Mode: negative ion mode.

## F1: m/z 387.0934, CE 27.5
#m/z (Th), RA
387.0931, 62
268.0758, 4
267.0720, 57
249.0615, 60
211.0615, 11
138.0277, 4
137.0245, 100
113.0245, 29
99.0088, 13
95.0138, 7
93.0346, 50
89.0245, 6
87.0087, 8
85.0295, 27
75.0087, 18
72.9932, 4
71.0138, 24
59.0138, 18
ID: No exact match. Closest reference: 6-(3-benzoyloxy-2-hydroxypropoxy)-3,4,5-trihydroxyoxane-2-carboxylic acid, O=C(OCC(O)COC1OC(C(=O)O)C(O)C(O)C1O)c1ccccc1 ([M-H]- 371.0984), shifted by +15.9949 (+O). That gives C16H20O11 ([M-H]-). Suggests an extra oxygen (hydroxylated or oxidized form). The formula is firmer than the structure.
Fragment ions: 387.0931 = C16H19O11- precursor; 249.0615 = C9H13O8-; 137.0245 = C7H5O3-; 113.0245 = C5H5O3-; 99.0088 = C4H3O3-; 95.0138 = C5H3O2-; 93.0346 = C6H5O-; 89.0245 = C3H5O3-; 87.0087 = C3H3O3-; 85.0295 = C4H5O2-; 75.0087 = C2H3O3-; 72.9932 = C2HO3-; 71.0138 = C3H3O2-; 59.0138 = C2H3O2-

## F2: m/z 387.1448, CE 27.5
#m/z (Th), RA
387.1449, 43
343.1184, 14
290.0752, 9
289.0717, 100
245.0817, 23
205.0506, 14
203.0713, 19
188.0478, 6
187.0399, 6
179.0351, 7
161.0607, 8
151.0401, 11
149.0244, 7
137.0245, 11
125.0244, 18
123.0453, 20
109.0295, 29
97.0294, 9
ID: C21H23O7-; most likely C21H24O7 as [M-H]-. No structure assigned. Class: Flavonoids. Estimated probability 0.99.
Fragment ions: 387.1449 = C21H23O7- precursor; 343.1184 = C19H19O6- loss of C2H4O; 289.0717 = C15H13O6- loss of C6H10O; 245.0817 = C14H13O4-; 205.0506 = C11H9O4-; 203.0713 = C12H11O3-; 187.0399 = C11H7O3-; 179.0351 = C9H7O4-; 161.0607 = C10H9O2-; 151.0401 = C8H7O3-; 149.0244 = C8H5O3-; 137.0245 = C7H5O3-; 125.0244 = C6H5O3-; 123.0453 = C7H7O2-; 109.0295 = C6H5O2-; 97.0294 = C5H5O2-

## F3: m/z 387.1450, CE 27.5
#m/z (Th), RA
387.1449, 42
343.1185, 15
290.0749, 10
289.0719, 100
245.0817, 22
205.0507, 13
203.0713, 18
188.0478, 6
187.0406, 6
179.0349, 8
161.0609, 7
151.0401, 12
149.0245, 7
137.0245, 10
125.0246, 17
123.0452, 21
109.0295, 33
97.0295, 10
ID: C21H23O7-; most likely C21H24O7 as [M-H]-. No structure assigned. Class: Flavonoids. Estimated probability 0.99.
Fragment ions: 387.1449 = C21H23O7- precursor; 343.1185 = C19H19O6- loss of C2H4O; 289.0719 = C15H13O6- loss of C6H10O; 245.0817 = C14H13O4-; 205.0507 = C11H9O4-; 203.0713 = C12H11O3-; 187.0406 = C11H7O3-; 179.0349 = C9H7O4-; 161.0609 = C10H9O2-; 151.0401 = C8H7O3-; 149.0245 = C8H5O3-; 137.0245 = C7H5O3-; 125.0246 = C6H5O3-; 123.0452 = C7H7O2-; 109.0295 = C6H5O2-; 97.0295 = C5H5O2-

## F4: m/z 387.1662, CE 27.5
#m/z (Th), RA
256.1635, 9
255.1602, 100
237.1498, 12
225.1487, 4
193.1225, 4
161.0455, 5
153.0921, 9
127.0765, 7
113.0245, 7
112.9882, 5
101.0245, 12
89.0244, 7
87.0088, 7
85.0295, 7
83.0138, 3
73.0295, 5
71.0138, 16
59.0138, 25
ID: C18H27O9-; most likely C18H28O9 as [M-H]-. No structure assigned. Estimated probability 0.97.
Fragment ions: 255.1602 = C14H23O4-; 237.1498 = C14H21O3-; 161.0455 = C6H9O5-; 153.0921 = C9H13O2-; 127.0765 = C7H11O2-; 113.0245 = C5H5O3-; 112.9882 = C4HO4-; 101.0245 = C4H5O3-; 89.0244 = C3H5O3-; 87.0088 = C3H3O3-; 85.0295 = C4H5O2-; 73.0295 = C3H5O2-; 71.0138 = C3H3O2-; 59.0138 = C2H3O2-

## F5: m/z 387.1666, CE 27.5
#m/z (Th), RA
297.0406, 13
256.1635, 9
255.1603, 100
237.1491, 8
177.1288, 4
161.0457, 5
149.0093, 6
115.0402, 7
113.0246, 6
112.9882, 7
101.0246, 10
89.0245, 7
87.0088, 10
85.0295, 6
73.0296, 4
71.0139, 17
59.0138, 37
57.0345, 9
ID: C18H27O9-; most likely C18H28O9 as [M-H]-. No structure assigned. Estimated probability 0.96.
Fragment ions: 255.1603 = C14H23O4-; 237.1491 = C14H21O3-; 161.0457 = C6H9O5-; 149.0093 = C4H5O6-; 115.0402 = C5H7O3-; 113.0246 = C5H5O3-; 112.9882 = C4HO4-; 101.0246 = C4H5O3-; 89.0245 = C3H5O3-; 87.0088 = C3H3O3-; 85.0295 = C4H5O2-; 71.0139 = C3H3O2-; 59.0138 = C2H3O2-; 57.0345 = C3H5O-

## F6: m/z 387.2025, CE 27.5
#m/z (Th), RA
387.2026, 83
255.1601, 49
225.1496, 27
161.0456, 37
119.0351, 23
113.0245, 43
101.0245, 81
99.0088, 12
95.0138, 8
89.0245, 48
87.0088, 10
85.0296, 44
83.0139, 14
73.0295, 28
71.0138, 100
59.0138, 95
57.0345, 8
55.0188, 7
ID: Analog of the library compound (CC1(C)C2CC=C(COC3OC(COC4OCC(O)(CO)C4O)C(O)C(O)C3O)C1C2); mass difference -58.0055, -C2H2O2. Ion C19H31O8-, neutral C19H32O8. The link is tentative.
Fragment ions: 387.2026 = C19H31O8- precursor; 255.1601 = C14H23O4-; 161.0456 = C6H9O5-; 119.0351 = C4H7O4-; 113.0245 = C5H5O3-; 101.0245 = C4H5O3-; 99.0088 = C4H3O3-; 95.0138 = C5H3O2-; 89.0245 = C3H5O3-; 87.0088 = C3H3O3-; 85.0296 = C4H5O2-; 83.0139 = C4H3O2-; 73.0295 = C3H5O2-; 71.0138 = C3H3O2-; 59.0138 = C2H3O2-; 57.0345 = C3H5O-; 55.0188 = C3H3O-

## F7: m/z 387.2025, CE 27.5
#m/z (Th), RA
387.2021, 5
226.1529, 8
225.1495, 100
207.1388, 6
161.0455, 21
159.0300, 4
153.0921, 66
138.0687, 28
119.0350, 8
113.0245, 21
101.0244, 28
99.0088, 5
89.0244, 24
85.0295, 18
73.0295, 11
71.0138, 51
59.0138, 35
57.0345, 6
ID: Ion formula C19H31O8-; adduct and structure open. Estimated probability 1.00.
Fragment ions: 387.2021 = C19H31O8- precursor; 225.1495 = C13H21O3-; 207.1388 = C13H19O2-; 161.0455 = C6H9O5-; 159.0300 = C6H7O5-; 153.0921 = C9H13O2-; 138.0687 = C8H10O2-•; 119.0350 = C4H7O4-; 113.0245 = C5H5O3-; 101.0244 = C4H5O3-; 99.0088 = C4H3O3-; 89.0244 = C3H5O3-; 85.0295 = C4H5O2-; 73.0295 = C3H5O2-; 71.0138 = C3H3O2-; 59.0138 = C2H3O2-; 57.0345 = C3H5O-

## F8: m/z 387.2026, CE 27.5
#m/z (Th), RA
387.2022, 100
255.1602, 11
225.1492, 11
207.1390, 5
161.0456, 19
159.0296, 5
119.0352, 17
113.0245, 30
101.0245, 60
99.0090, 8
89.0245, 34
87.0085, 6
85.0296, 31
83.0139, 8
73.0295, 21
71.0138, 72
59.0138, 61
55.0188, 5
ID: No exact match. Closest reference: 2-(6-hydroxy-2,6-dimethylocta-2,7-dienoxy)-6-(hydroxymethyl)oxane-3,4,5-triol, C=CC(C)(O)CCC=C(C)COC1OC(CO)C(O)C(O)C1O ([M-H]- 331.1762), shifted by +56.0262 (+C3H4O). Formula C19H32O8, [M-H]-. The scaffold is a hypothesis.
Fragment ions: 387.2022 = C19H31O8- precursor; 225.1492 = C13H21O3-; 207.1390 = C13H19O2-; 161.0456 = C6H9O5-; 159.0296 = C6H7O5-; 119.0352 = C4H7O4-; 113.0245 = C5H5O3-; 101.0245 = C4H5O3-; 99.0090 = C4H3O3-; 89.0245 = C3H5O3-; 87.0085 = C3H3O3-; 85.0296 = C4H5O2-; 83.0139 = C4H3O2-; 73.0295 = C3H5O2-; 71.0138 = C3H3O2-; 59.0138 = C2H3O2-; 55.0188 = C3H3O-

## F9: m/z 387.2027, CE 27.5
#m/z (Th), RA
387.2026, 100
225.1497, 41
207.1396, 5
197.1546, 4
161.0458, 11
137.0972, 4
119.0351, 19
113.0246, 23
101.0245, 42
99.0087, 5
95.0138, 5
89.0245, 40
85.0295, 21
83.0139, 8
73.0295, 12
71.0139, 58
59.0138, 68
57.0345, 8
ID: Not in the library, but it fragments like 2-(6-hydroxy-2,6-dimethylocta-2,7-dienoxy)-6-(hydroxymethyl)oxane-3,4,5-triol (C=CC(C)(O)CCC=C(C)COC1OC(CO)C(O)C(O)C1O) offset by +56.0262 = +C3H4O. So [M-H]- of C19H32O8. Treat the relationship as a lead only.
Fragment ions: 387.2026 = C19H31O8- precursor; 225.1497 = C13H21O3-; 207.1396 = C13H19O2-; 161.0458 = C6H9O5-; 119.0351 = C4H7O4-; 113.0246 = C5H5O3-; 101.0245 = C4H5O3-; 99.0087 = C4H3O3-; 95.0138 = C5H3O2-; 89.0245 = C3H5O3-; 85.0295 = C4H5O2-; 83.0139 = C4H3O2-; 73.0295 = C3H5O2-; 71.0139 = C3H3O2-; 59.0138 = C2H3O2-; 57.0345 = C3H5O-

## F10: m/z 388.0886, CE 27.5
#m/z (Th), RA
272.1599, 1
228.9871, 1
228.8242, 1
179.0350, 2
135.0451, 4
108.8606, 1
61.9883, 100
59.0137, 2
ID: Level 4: C15H18NO11-.
Fragment ions: 135.0451 = C8H7O2-

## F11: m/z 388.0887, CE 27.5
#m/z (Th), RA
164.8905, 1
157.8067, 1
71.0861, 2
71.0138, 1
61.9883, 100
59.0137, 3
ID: Best ion formula, uncertain: C15H18NO11-. Estimated probability 0.59.

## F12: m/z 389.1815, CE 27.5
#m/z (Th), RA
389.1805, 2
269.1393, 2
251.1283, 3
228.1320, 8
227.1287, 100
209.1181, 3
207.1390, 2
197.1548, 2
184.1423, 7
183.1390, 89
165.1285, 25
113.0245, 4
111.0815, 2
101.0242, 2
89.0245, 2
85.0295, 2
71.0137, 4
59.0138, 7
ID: C18H29O9-; most likely C18H30O9 as [M-H]-. No structure assigned. Estimated probability 0.99.
Fragment ions: 389.1805 = C18H29O9- precursor; 227.1287 = C12H19O4-; 183.1390 = C11H19O2-; 165.1285 = C11H17O-; 71.0137 = C3H3O2-; 59.0138 = C2H3O2-

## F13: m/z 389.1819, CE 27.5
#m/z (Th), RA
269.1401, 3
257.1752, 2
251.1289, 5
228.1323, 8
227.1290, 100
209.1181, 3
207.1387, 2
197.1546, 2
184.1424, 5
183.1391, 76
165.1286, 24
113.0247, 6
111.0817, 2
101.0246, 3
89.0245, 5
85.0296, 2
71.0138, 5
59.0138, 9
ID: C18H29O9-; most likely C18H30O9 as [M-H]-. No structure assigned. Estimated probability 0.99.
Fragment ions: 251.1289 = C14H19O4-; 227.1290 = C12H19O4-; 183.1391 = C11H19O2-; 165.1286 = C11H17O-; 113.0247 = C5H5O3-; 89.0245 = C3H5O3-; 71.0138 = C3H3O2-; 59.0138 = C2H3O2-

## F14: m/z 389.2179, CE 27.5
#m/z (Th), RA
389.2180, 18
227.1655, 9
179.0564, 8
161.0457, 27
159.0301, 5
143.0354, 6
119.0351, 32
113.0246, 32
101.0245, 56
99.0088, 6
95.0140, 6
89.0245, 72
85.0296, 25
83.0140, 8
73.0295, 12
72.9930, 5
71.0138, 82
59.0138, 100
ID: C19H33O8-; most likely C19H34O8 as [M-H]-. No structure assigned. Class: Prenol lipids. Estimated probability 0.98.
Fragment ions: 389.2180 = C19H33O8- precursor; 227.1655 = C13H23O3-; 179.0564 = C6H11O6-; 161.0457 = C6H9O5-; 159.0301 = C6H7O5-; 143.0354 = C6H7O4-; 119.0351 = C4H7O4-; 113.0246 = C5H5O3-; 101.0245 = C4H5O3-; 99.0088 = C4H3O3-; 95.0140 = C5H3O2-; 89.0245 = C3H5O3-; 85.0296 = C4H5O2-; 83.0140 = C4H3O2-; 73.0295 = C3H5O2-; 72.9930 = C2HO3-; 71.0138 = C3H3O2-; 59.0138 = C2H3O2-

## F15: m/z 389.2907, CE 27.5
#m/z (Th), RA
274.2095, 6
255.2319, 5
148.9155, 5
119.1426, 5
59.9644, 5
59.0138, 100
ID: Ion formula C21H41O6-; adduct and structure open. Estimated probability 0.97.
Fragment ions: 59.0138 = C2H3O2-

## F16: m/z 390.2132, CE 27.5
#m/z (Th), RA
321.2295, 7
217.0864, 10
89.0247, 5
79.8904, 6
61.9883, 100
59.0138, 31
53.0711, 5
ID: Ion formula C18H32NO8-; adduct and structure open. Estimated probability 0.97.
Fragment ions: 89.0247 = C3H5O3-; 59.0138 = C2H3O2-

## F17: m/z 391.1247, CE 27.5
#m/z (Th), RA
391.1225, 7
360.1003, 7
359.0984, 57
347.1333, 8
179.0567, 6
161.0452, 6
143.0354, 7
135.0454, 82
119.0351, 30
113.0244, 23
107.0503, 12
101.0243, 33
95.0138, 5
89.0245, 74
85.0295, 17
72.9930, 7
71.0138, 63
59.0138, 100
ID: C16H23O11-; most likely C16H24O11 as [M-H]-. No structure assigned. Estimated probability 0.94.
Fragment ions: 391.1225 = C16H23O11- precursor; 359.0984 = C15H19O10- loss of CH4O; 179.0567 = C6H11O6-; 161.0452 = C6H9O5-; 143.0354 = C6H7O4-; 135.0454 = C8H7O2-; 119.0351 = C4H7O4-; 113.0244 = C5H5O3-; 107.0503 = C7H7O-; 101.0243 = C4H5O3-; 95.0138 = C5H3O2-; 89.0245 = C3H5O3-; 85.0295 = C4H5O2-; 72.9930 = C2HO3-; 71.0138 = C3H3O2-; 59.0138 = C2H3O2-

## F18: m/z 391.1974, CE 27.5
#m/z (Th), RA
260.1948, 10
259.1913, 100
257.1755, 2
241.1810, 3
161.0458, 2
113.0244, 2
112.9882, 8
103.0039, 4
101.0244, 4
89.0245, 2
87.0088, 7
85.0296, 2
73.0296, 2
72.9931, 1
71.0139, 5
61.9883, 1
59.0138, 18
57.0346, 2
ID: C18H31O9-; most likely C18H32O9 as [M-H]-. No structure assigned. Estimated probability 0.97.
Fragment ions: 259.1913 = C14H27O4-; 112.9882 = C4HO4-; 103.0039 = C3H3O4-; 87.0088 = C3H3O3-; 71.0139 = C3H3O2-; 59.0138 = C2H3O2-

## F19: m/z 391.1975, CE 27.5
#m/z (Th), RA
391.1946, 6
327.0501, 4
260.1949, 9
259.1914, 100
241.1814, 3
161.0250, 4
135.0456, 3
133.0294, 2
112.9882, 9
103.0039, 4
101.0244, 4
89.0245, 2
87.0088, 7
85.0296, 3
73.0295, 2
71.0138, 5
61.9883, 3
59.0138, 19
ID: C18H31O9-; most likely C18H32O9 as [M-H]-. No structure assigned. Estimated probability 0.97.
Fragment ions: 391.1946 = C18H31O9- precursor; 259.1914 = C14H27O4-; 161.0250 = C9H5O3-; 112.9882 = C4HO4-; 87.0088 = C3H3O3-; 71.0138 = C3H3O2-; 59.0138 = C2H3O2-

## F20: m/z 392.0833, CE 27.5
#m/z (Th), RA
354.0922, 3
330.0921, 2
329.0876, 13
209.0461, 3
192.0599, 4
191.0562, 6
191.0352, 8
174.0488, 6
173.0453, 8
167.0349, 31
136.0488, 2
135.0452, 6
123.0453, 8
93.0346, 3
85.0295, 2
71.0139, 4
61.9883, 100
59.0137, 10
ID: The ion is best explained as C14H18NO12-.
Fragment ions: 191.0562 = C7H11O6-; 191.0352 = C10H7O4-; 173.0453 = C7H9O5-; 167.0349 = C8H7O4-; 135.0452 = C8H7O2-; 123.0453 = C7H7O2-; 59.0137 = C2H3O2-

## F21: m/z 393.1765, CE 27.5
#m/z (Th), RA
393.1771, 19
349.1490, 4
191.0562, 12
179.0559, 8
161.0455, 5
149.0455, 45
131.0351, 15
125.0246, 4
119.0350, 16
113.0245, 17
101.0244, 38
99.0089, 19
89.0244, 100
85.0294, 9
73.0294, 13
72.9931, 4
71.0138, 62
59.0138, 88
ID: Ion formula C17H29O10-; adduct and structure open. Class: Fatty Acyls. Estimated probability 1.00.
Fragment ions: 393.1771 = C17H29O10- precursor; 191.0562 = C7H11O6-; 179.0559 = C6H11O6-; 161.0455 = C6H9O5-; 149.0455 = C5H9O5-; 131.0351 = C5H7O4-; 119.0350 = C4H7O4-; 113.0245 = C5H5O3-; 101.0244 = C4H5O3-; 99.0089 = C4H3O3-; 89.0244 = C3H5O3-; 85.0294 = C4H5O2-; 73.0294 = C3H5O2-; 71.0138 = C3H3O2-; 59.0138 = C2H3O2-

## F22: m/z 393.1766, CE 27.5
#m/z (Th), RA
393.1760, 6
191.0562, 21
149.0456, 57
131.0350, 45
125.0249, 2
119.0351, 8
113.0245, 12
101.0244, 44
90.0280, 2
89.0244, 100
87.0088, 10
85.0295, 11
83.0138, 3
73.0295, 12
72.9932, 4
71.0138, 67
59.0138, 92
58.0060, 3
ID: Ion formula C17H29O10-; adduct and structure open. Class: Fatty Acyls. Estimated probability 1.00.
Fragment ions: 393.1760 = C17H29O10- precursor; 191.0562 = C7H11O6-; 149.0456 = C5H9O5-; 131.0350 = C5H7O4-; 119.0351 = C4H7O4-; 113.0245 = C5H5O3-; 101.0244 = C4H5O3-; 89.0244 = C3H5O3-; 87.0088 = C3H3O3-; 85.0295 = C4H5O2-; 73.0295 = C3H5O2-; 71.0138 = C3H3O2-; 59.0138 = C2H3O2-

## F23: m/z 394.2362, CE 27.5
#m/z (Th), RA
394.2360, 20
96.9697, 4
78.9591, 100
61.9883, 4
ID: C18H37NO6P-; most likely C18H38NO6P as [M-H]-. No structure assigned. Estimated probability 0.98.
Fragment ions: 394.2360 = C18H37NO6P- precursor; 78.9591 = O3P-

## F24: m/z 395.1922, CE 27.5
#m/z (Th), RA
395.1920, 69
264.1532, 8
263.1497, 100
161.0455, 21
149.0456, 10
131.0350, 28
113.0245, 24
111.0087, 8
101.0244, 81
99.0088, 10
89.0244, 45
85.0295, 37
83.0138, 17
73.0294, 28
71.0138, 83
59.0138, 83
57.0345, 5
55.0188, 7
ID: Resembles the [M-H]- spectrum of 1-Octen-3-yl primeveroside (C=CC(CCCCC)OC1OC(COC2OCC(O)C(O)C2O)C(O)C(O)C1O, m/z 421.2079); the precursor differs by -C2H2. Likely C17H32O10, observed as [M-H]-. Suggests C2H2 fewer. Treat the relationship as a lead only.
Fragment ions: 395.1920 = C17H31O10- precursor; 263.1497 = C12H23O6-; 161.0455 = C6H9O5-; 149.0456 = C5H9O5-; 131.0350 = C5H7O4-; 113.0245 = C5H5O3-; 111.0087 = C5H3O3-; 101.0244 = C4H5O3-; 99.0088 = C4H3O3-; 89.0244 = C3H5O3-; 85.0295 = C4H5O2-; 83.0138 = C4H3O2-; 73.0294 = C3H5O2-; 71.0138 = C3H3O2-; 59.0138 = C2H3O2-; 57.0345 = C3H5O-; 55.0188 = C3H3O-

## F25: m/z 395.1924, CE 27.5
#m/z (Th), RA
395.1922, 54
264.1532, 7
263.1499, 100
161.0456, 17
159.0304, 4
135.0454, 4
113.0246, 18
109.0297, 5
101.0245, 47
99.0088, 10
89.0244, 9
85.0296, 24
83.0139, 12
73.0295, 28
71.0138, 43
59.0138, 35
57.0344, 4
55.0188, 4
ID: Ion formula C17H31O10-; adduct and structure open. Estimated probability 1.00.
Fragment ions: 395.1922 = C17H31O10- precursor; 263.1499 = C12H23O6-; 161.0456 = C6H9O5-; 159.0304 = C6H7O5-; 135.0454 = C8H7O2-; 113.0246 = C5H5O3-; 109.0297 = C6H5O2-; 101.0245 = C4H5O3-; 99.0088 = C4H3O3-; 89.0244 = C3H5O3-; 85.0296 = C4H5O2-; 83.0139 = C4H3O2-; 73.0295 = C3H5O2-; 71.0138 = C3H3O2-; 59.0138 = C2H3O2-; 57.0344 = C3H5O-; 55.0188 = C3H3O-

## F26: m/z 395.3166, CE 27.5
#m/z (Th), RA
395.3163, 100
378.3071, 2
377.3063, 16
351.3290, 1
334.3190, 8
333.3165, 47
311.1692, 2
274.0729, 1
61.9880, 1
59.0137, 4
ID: Lipid FA 24:2;O2 (C24H44O4, [M-H]-); chains and positions are not fixed. Estimated probability 0.92.
Fragment ions: 395.3163 = C24H43O4- precursor; 377.3063 = C24H41O3- loss of H2O; 333.3165 = C23H41O- loss of CH2O3; 59.0137 = C2H3O2-

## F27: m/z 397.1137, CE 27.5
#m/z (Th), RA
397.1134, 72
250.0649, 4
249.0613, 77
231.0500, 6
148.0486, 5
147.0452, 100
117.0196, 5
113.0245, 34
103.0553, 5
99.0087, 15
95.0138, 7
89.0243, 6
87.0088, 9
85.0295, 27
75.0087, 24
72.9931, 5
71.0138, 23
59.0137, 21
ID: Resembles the [M-H]- spectrum of 6-(3-benzoyloxy-2-hydroxypropoxy)-3,4,5-trihydroxyoxane-2-carboxylic acid (O=C(OCC(O)COC1OC(C(=O)O)C(O)C(O)C1O)c1ccccc1, m/z 371.0984); the precursor differs by +C2H2. Likely C18H22O10, observed as [M-H]-. Probably C2H2 more (two carbons and a double bond); the site is not known.
Fragment ions: 397.1134 = C18H21O10- precursor; 249.0613 = C9H13O8-; 147.0452 = C9H7O2-; 117.0196 = C4H5O4-; 113.0245 = C5H5O3-; 99.0087 = C4H3O3-; 95.0138 = C5H3O2-; 89.0243 = C3H5O3-; 87.0088 = C3H3O3-; 85.0295 = C4H5O2-; 75.0087 = C2H3O3-; 72.9931 = C2HO3-; 71.0138 = C3H3O2-; 59.0137 = C2H3O2-

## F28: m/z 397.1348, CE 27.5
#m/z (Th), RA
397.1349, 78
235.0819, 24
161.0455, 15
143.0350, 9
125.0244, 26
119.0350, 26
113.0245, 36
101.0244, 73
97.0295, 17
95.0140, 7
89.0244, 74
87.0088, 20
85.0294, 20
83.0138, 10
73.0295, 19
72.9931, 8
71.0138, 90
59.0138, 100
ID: Level 3: related to the [M-H]- ion of Palatinose, O=C(CO)C(O)C(O)C(O)COC1OC(CO)C(O)C(O)C1O, with +C3H4O (+56.0262 Da). Formula C15H26O12, [M-H]-. The scaffold is a hypothesis.
Fragment ions: 397.1349 = C15H25O12- precursor; 235.0819 = C9H15O7-; 161.0455 = C6H9O5-; 143.0350 = C6H7O4-; 125.0244 = C6H5O3-; 119.0350 = C4H7O4-; 113.0245 = C5H5O3-; 101.0244 = C4H5O3-; 97.0295 = C5H5O2-; 95.0140 = C5H3O2-; 89.0244 = C3H5O3-; 87.0088 = C3H3O3-; 85.0294 = C4H5O2-; 83.0138 = C4H3O2-; 73.0295 = C3H5O2-; 72.9931 = C2HO3-; 71.0138 = C3H3O2-; 59.0138 = C2H3O2-

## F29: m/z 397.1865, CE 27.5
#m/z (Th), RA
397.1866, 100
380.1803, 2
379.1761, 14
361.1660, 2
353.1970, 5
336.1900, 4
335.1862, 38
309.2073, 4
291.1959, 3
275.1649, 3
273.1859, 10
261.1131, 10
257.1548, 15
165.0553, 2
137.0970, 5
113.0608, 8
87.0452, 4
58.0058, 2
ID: C20H29O8-; most likely C20H30O8 as [M-H]-. No structure assigned. Estimated probability 0.97.
Fragment ions: 397.1866 = C20H29O8- precursor; 379.1761 = C20H27O7- loss of H2O; 361.1660 = C20H25O6- loss of 2 H2O; 353.1970 = C19H29O6- loss of CO2; 335.1862 = C19H27O5- loss of CH2O3; 309.2073 = C18H29O4- loss of C2O4; 275.1649 = C17H23O3-; 273.1859 = C18H25O2-; 261.1131 = C15H17O4-; 257.1548 = C17H21O2-; 165.0553 = C9H9O3-; 137.0970 = C9H13O-; 113.0608 = C6H9O2-; 87.0452 = C4H7O2-

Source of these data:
Species named by the depositors: Tamarindus indica
Instrument: Q Exactive
Study: Reference metabolome of Tamarindus indica, several tissues, redundant spectra removed
